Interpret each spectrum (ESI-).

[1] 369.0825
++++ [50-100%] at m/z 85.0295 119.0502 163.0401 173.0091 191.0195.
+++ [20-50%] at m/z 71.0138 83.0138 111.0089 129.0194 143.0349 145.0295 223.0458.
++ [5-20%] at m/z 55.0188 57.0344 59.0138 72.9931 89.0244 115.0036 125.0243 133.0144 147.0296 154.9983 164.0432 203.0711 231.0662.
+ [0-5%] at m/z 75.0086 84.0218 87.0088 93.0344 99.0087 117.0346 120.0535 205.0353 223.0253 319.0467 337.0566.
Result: Ion C16H17O10-, likely [M-H]- of C16H18O10; structure open. Energy setting: 27.5.
Assigned peaks: m/z 55.0188 C3H3O-; m/z 57.0344 C3H5O-; m/z 59.0138 C2H3O2-; m/z 71.0138 C3H3O2-; m/z 72.9931 C2HO3-; m/z 83.0138 C4H3O2-; m/z 85.0295 C4H5O2-; m/z 89.0244 C3H5O3-; m/z 111.0089 C5H3O3-; m/z 115.0036 C4H3O4-; m/z 119.0502 C8H7O-; m/z 125.0243 C6H5O3-; m/z 129.0194 C5H5O4-; m/z 133.0144 C4H5O5-; m/z 143.0349 C6H7O4-; m/z 145.0295 C9H5O2-; m/z 147.0296 C5H7O5-; m/z 163.0401 C9H7O3-; m/z 173.0091 C6H5O6- loss of C10H12O4; m/z 191.0195 C6H7O7- loss of C10H10O3; m/z 203.0711 C12H11O3- loss of C4H6O7; m/z 223.0458 C7H11O8- loss of C9H6O2; m/z 231.0662 C13H11O4- loss of C3H6O6; m/z 337.0566 C15H13O9- loss of CH4O

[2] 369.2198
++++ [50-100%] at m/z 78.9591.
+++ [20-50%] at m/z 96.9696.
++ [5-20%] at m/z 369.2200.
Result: Ion C20H34O4P-, likely [M-H]- of C20H35O4P; structure open. Class: Prenol lipids. Energy setting: 27.5.
Assigned peaks: m/z 78.9591 O3P-; m/z 96.9696 H2O4P-; m/z 369.2200 C20H34O4P- precursor
Ranked candidates for C20H35O4P [M-H]-: CC(C)=CCCC(C)=CCCC(C)=CCCC(C)=CCOP(=O)(O)O, p=0.25; C=C1CCC2C(C)(C)CCCC2(C)C1CCC(C)=CCOP(=O)(O)O (in silico), p=0.03; not listed, p=0.72

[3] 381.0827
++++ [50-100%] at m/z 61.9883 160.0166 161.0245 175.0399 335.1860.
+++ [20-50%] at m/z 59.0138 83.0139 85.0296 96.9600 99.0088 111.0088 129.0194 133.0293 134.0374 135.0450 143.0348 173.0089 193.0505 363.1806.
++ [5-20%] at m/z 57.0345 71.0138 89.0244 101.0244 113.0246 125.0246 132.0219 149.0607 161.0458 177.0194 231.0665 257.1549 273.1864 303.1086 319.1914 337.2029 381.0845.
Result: Ion formula C17H17O10-; adduct and structure open. Energy setting: 27.5.
Assigned peaks: m/z 57.0345 C3H5O-; m/z 59.0138 C2H3O2-; m/z 71.0138 C3H3O2-; m/z 83.0139 C4H3O2-; m/z 85.0296 C4H5O2-; m/z 89.0244 C3H5O3-; m/z 99.0088 C4H3O3-; m/z 101.0244 C4H5O3-; m/z 111.0088 C5H3O3-; m/z 113.0246 C5H5O3-; m/z 125.0246 C6H5O3-; m/z 129.0194 C5H5O4-; m/z 133.0293 C8H5O2-; m/z 134.0374 C8H6O2-•; m/z 135.0450 C8H7O2-; m/z 143.0348 C6H7O4-; m/z 149.0607 C9H9O2-; m/z 161.0245 C9H5O3-; m/z 161.0458 C6H9O5-; m/z 173.0089 C6H5O6-; m/z 175.0399 C10H7O3-; m/z 177.0194 C9H5O4-; m/z 193.0505 C10H9O4- loss of C7H8O6; m/z 231.0665 C13H11O4- loss of C4H6O6; m/z 381.0845 C17H17O10- precursor

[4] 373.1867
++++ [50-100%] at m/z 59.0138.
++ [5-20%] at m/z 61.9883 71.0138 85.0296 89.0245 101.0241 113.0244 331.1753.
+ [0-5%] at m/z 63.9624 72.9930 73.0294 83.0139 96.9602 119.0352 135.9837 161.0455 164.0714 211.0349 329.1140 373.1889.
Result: Ion C18H29O8-, likely [M-H]- of C18H30O8; structure open. Energy setting: 27.5.
Assigned peaks: m/z 59.0138 C2H3O2-; m/z 71.0138 C3H3O2-; m/z 73.0294 C3H5O2-; m/z 85.0296 C4H5O2-; m/z 89.0245 C3H5O3-; m/z 101.0241 C4H5O3-; m/z 113.0244 C5H5O3-; m/z 373.1889 C18H29O8- precursor

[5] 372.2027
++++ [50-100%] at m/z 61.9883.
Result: Ion formula C18H30NO7-; adduct and structure open. Energy setting: 27.5.

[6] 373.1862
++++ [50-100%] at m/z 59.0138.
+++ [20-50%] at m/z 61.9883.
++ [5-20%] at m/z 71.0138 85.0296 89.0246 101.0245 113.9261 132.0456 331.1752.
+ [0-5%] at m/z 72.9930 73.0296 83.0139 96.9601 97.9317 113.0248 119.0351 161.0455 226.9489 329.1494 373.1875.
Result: Ion formula C18H29O8-; adduct and structure open. Energy setting: 27.5.
Assigned peaks: m/z 59.0138 C2H3O2-; m/z 71.0138 C3H3O2-; m/z 85.0296 C4H5O2-; m/z 89.0246 C3H5O3-; m/z 101.0245 C4H5O3-; m/z 161.0455 C6H9O5-; m/z 373.1875 C18H29O8- precursor

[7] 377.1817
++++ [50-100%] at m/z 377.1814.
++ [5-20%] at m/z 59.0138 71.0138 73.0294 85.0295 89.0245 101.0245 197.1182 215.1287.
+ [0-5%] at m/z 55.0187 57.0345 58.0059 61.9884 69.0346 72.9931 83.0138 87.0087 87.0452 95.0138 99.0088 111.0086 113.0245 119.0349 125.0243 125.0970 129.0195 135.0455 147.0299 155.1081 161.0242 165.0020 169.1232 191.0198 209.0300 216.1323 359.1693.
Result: Ion C17H29O9-, likely [M-H]- of C17H30O9; structure open. Energy setting: 27.5.
Assigned peaks: m/z 55.0187 C3H3O-; m/z 57.0345 C3H5O-; m/z 59.0138 C2H3O2-; m/z 71.0138 C3H3O2-; m/z 72.9931 C2HO3-; m/z 73.0294 C3H5O2-; m/z 83.0138 C4H3O2-; m/z 85.0295 C4H5O2-; m/z 87.0087 C3H3O3-; m/z 87.0452 C4H7O2-; m/z 89.0245 C3H5O3-; m/z 95.0138 C5H3O2-; m/z 99.0088 C4H3O3-; m/z 101.0245 C4H5O3-; m/z 111.0086 C5H3O3-; m/z 113.0245 C5H5O3-; m/z 119.0349 C4H7O4-; m/z 125.0970 C8H13O-; m/z 129.0195 C5H5O4-; m/z 147.0299 C5H7O5-; m/z 155.1081 C9H15O2-; m/z 161.0242 C9H5O3-; m/z 169.1232 C10H17O2-; m/z 191.0198 C6H7O7- loss of C11H22O2; m/z 197.1182 C11H17O3- loss of C6H12O6; m/z 209.0300 C6H9O8- loss of C11H20O; m/z 215.1287 C11H19O4- loss of C6H10O5; m/z 377.1814 C17H29O9- precursor

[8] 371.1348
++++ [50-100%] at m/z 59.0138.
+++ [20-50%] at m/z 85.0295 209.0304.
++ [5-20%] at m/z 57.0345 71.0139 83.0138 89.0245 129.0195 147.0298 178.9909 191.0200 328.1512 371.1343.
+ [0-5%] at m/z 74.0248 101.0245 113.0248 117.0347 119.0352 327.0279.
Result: Ion C17H23O9-, likely [M-H]- of C17H24O9; structure open. Energy setting: 27.5.
Assigned peaks: m/z 57.0345 C3H5O-; m/z 59.0138 C2H3O2-; m/z 71.0139 C3H3O2-; m/z 83.0138 C4H3O2-; m/z 85.0295 C4H5O2-; m/z 89.0245 C3H5O3-; m/z 129.0195 C5H5O4-; m/z 147.0298 C5H7O5-; m/z 191.0200 C6H7O7- loss of C11H16O2; m/z 209.0304 C6H9O8- loss of C11H14O; m/z 371.1343 C17H23O9- precursor

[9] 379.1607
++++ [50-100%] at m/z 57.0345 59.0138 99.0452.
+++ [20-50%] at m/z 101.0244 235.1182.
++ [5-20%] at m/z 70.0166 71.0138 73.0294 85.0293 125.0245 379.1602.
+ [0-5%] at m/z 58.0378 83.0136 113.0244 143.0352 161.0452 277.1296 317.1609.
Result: Ion formula C16H27O10-; adduct and structure open. Class: Saccharolipids. Energy setting: 27.5.
Assigned peaks: m/z 57.0345 C3H5O-; m/z 59.0138 C2H3O2-; m/z 71.0138 C3H3O2-; m/z 73.0294 C3H5O2-; m/z 85.0293 C4H5O2-; m/z 99.0452 C5H7O2-; m/z 101.0244 C4H5O3-; m/z 113.0244 C5H5O3-; m/z 125.0245 C6H5O3-; m/z 161.0452 C6H9O5-; m/z 379.1602 C16H27O10- precursor

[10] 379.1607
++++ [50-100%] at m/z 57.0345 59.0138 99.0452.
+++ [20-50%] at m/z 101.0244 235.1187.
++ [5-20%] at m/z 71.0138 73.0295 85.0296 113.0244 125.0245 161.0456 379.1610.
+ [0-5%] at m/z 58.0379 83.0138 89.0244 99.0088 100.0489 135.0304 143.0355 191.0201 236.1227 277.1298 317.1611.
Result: Ion C16H27O10-, likely [M-H]- of C16H28O10; structure open. Class: Saccharolipids. Energy setting: 27.5.
Assigned peaks: m/z 57.0345 C3H5O-; m/z 59.0138 C2H3O2-; m/z 71.0138 C3H3O2-; m/z 73.0295 C3H5O2-; m/z 83.0138 C4H3O2-; m/z 85.0296 C4H5O2-; m/z 89.0244 C3H5O3-; m/z 99.0452 C5H7O2-; m/z 101.0244 C4H5O3-; m/z 113.0244 C5H5O3-; m/z 125.0245 C6H5O3-; m/z 161.0456 C6H9O5-; m/z 235.1187 C10H19O6- loss of C6H8O4; m/z 277.1298 C12H21O7- loss of C4H6O3; m/z 379.1610 C16H27O10- precursor
Ranked candidates for C16H28O10 [M-H]-: CCC(C)OC1OC(COC(=O)CC(C)(O)CC(=O)O)C(O)C(O)C1O (in silico), p=0.12; CC(C)COC1OC(COC(=O)CC(C)(O)CC(=O)O)C(O)C(O)C1O (in silico), p=0.05; not listed, p=0.83

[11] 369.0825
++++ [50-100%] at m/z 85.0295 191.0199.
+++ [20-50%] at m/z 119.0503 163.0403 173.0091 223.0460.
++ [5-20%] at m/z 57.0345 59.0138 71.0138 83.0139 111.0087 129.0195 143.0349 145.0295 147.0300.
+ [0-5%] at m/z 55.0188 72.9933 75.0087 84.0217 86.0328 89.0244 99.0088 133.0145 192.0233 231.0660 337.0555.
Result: Ion C16H17O10-, likely [M-H]- of C16H18O10; structure open. Energy setting: 27.5.
Assigned peaks: m/z 55.0188 C3H3O-; m/z 57.0345 C3H5O-; m/z 59.0138 C2H3O2-; m/z 71.0138 C3H3O2-; m/z 83.0139 C4H3O2-; m/z 85.0295 C4H5O2-; m/z 111.0087 C5H3O3-; m/z 119.0503 C8H7O-; m/z 129.0195 C5H5O4-; m/z 143.0349 C6H7O4-; m/z 145.0295 C9H5O2-; m/z 147.0300 C5H7O5-; m/z 163.0403 C9H7O3-; m/z 173.0091 C6H5O6- loss of C10H12O4; m/z 191.0199 C6H7O7- loss of C10H10O3; m/z 223.0460 C7H11O8- loss of C9H6O2

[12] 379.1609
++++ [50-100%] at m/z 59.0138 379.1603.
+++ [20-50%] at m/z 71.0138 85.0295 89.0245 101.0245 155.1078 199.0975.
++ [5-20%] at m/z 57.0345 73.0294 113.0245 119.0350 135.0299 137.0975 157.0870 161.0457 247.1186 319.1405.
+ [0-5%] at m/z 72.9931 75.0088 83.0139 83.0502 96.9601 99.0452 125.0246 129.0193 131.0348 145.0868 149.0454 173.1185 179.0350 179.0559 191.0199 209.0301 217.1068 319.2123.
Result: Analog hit: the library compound | CC1=C(COC2OC(CO)C(O)C(O)C2O)C(C(CO)C(=O)O)CC1 | [M-H]- | delta +18.0106 | +H2O. That gives C16H27O10-. The formula is firmer than the structure. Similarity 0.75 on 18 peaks. Energy setting: 27.5.
Assigned peaks: m/z 57.0345 C3H5O-; m/z 59.0138 C2H3O2-; m/z 71.0138 C3H3O2-; m/z 72.9931 C2HO3-; m/z 73.0294 C3H5O2-; m/z 83.0139 C4H3O2-; m/z 85.0295 C4H5O2-; m/z 89.0245 C3H5O3-; m/z 101.0245 C4H5O3-; m/z 113.0245 C5H5O3-; m/z 119.0350 C4H7O4-; m/z 131.0348 C5H7O4-; m/z 137.0975 C9H13O-; m/z 149.0454 C5H9O5-; m/z 161.0457 C6H9O5-; m/z 179.0559 C6H11O6-; m/z 199.0975 C10H15O4- loss of C6H12O6; m/z 379.1603 C16H27O10- precursor

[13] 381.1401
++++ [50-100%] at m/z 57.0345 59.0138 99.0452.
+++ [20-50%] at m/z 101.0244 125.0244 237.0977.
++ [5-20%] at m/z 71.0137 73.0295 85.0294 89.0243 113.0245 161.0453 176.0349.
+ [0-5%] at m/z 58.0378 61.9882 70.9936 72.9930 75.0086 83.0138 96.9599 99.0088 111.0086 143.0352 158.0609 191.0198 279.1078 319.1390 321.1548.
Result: Ion C15H25O11-, likely [M-H]- of C15H26O11; structure open. Class: Saccharolipids. Energy setting: 27.5.
Assigned peaks: m/z 57.0345 C3H5O-; m/z 59.0138 C2H3O2-; m/z 71.0137 C3H3O2-; m/z 73.0295 C3H5O2-; m/z 83.0138 C4H3O2-; m/z 85.0294 C4H5O2-; m/z 89.0243 C3H5O3-; m/z 99.0452 C5H7O2-; m/z 101.0244 C4H5O3-; m/z 113.0245 C5H5O3-; m/z 125.0244 C6H5O3-; m/z 161.0453 C6H9O5-; m/z 237.0977 C9H17O7- loss of C6H8O4

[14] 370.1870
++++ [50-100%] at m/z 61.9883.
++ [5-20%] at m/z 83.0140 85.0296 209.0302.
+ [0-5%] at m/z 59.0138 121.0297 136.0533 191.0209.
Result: Level 4: C18H28NO7-. Energy setting: 27.5.
Assigned peaks: m/z 59.0138 C2H3O2-; m/z 83.0140 C4H3O2-; m/z 85.0296 C4H5O2-

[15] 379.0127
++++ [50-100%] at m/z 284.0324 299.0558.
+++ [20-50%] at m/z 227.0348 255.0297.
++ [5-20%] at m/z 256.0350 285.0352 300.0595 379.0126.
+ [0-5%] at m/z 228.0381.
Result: Ion C16H11O9S-, likely [M-H]- of C16H12O9S; structure open. Energy setting: 27.5.
Assigned peaks: m/z 227.0348 C13H7O4- loss of C3H4O5S; m/z 284.0324 C15H8O6-•; m/z 299.0558 C16H11O6- loss of SO3; m/z 379.0126 C16H11O9S- precursor
Ranked candidates for C16H12O9S [M-H]-: COc1c(-c2ccc(O)cc2)oc2cc(OS(=O)(=O)O)cc(O)c2c1=O (in silico), p=0.13; not listed, p=0.87

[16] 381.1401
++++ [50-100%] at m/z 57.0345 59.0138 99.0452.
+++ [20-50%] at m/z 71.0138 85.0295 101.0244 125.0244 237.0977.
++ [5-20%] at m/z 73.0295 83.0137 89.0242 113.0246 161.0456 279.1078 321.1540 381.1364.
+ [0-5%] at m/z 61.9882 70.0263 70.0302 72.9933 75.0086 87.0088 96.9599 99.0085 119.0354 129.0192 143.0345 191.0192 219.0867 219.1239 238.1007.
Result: Ion C15H25O11-, likely [M-H]- of C15H26O11; structure open. Energy setting: 27.5.
Assigned peaks: m/z 57.0345 C3H5O-; m/z 59.0138 C2H3O2-; m/z 71.0138 C3H3O2-; m/z 73.0295 C3H5O2-; m/z 83.0137 C4H3O2-; m/z 85.0295 C4H5O2-; m/z 89.0242 C3H5O3-; m/z 99.0452 C5H7O2-; m/z 101.0244 C4H5O3-; m/z 113.0246 C5H5O3-; m/z 119.0354 C4H7O4-; m/z 125.0244 C6H5O3-; m/z 129.0192 C5H5O4-; m/z 161.0456 C6H9O5-; m/z 237.0977 C9H17O7- loss of C6H8O4

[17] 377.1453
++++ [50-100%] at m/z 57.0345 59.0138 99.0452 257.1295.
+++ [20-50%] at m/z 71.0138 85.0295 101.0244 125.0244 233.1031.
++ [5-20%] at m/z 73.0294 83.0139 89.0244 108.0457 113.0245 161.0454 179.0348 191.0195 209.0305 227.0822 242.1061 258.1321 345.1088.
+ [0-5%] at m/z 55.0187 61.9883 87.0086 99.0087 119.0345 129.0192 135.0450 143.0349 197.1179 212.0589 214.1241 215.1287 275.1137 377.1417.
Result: Ion C16H25O10-, likely [M-H]- of C16H26O10; structure open. Energy setting: 27.5.
Assigned peaks: m/z 57.0345 C3H5O-; m/z 59.0138 C2H3O2-; m/z 71.0138 C3H3O2-; m/z 73.0294 C3H5O2-; m/z 83.0139 C4H3O2-; m/z 85.0295 C4H5O2-; m/z 89.0244 C3H5O3-; m/z 99.0452 C5H7O2-; m/z 101.0244 C4H5O3-; m/z 113.0245 C5H5O3-; m/z 125.0244 C6H5O3-; m/z 161.0454 C6H9O5-; m/z 179.0348 C9H7O4- loss of C7H18O6; m/z 191.0195 C6H7O7- loss of C10H18O3; m/z 209.0305 C6H9O8- loss of C10H16O2; m/z 233.1031 C10H17O6- loss of C6H8O4; m/z 377.1417 C16H25O10- precursor

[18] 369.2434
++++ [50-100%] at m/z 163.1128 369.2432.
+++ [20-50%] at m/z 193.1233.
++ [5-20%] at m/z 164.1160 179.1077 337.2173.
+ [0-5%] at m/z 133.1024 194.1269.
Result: Ion C24H33O3-, likely [M-H]- of C24H34O3; structure open. Class: Benzene and substituted derivatives. Energy setting: 27.5.
Assigned peaks: m/z 163.1128 C11H15O-; m/z 179.1077 C11H15O2- loss of C13H18O; m/z 193.1233 C12H17O2- loss of C12H16O; m/z 337.2173 C23H29O2- loss of CH4O; m/z 369.2432 C24H33O3- precursor

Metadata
Organism listed for the study: Begonia cucullata
Acquired on: Q Exactive
Data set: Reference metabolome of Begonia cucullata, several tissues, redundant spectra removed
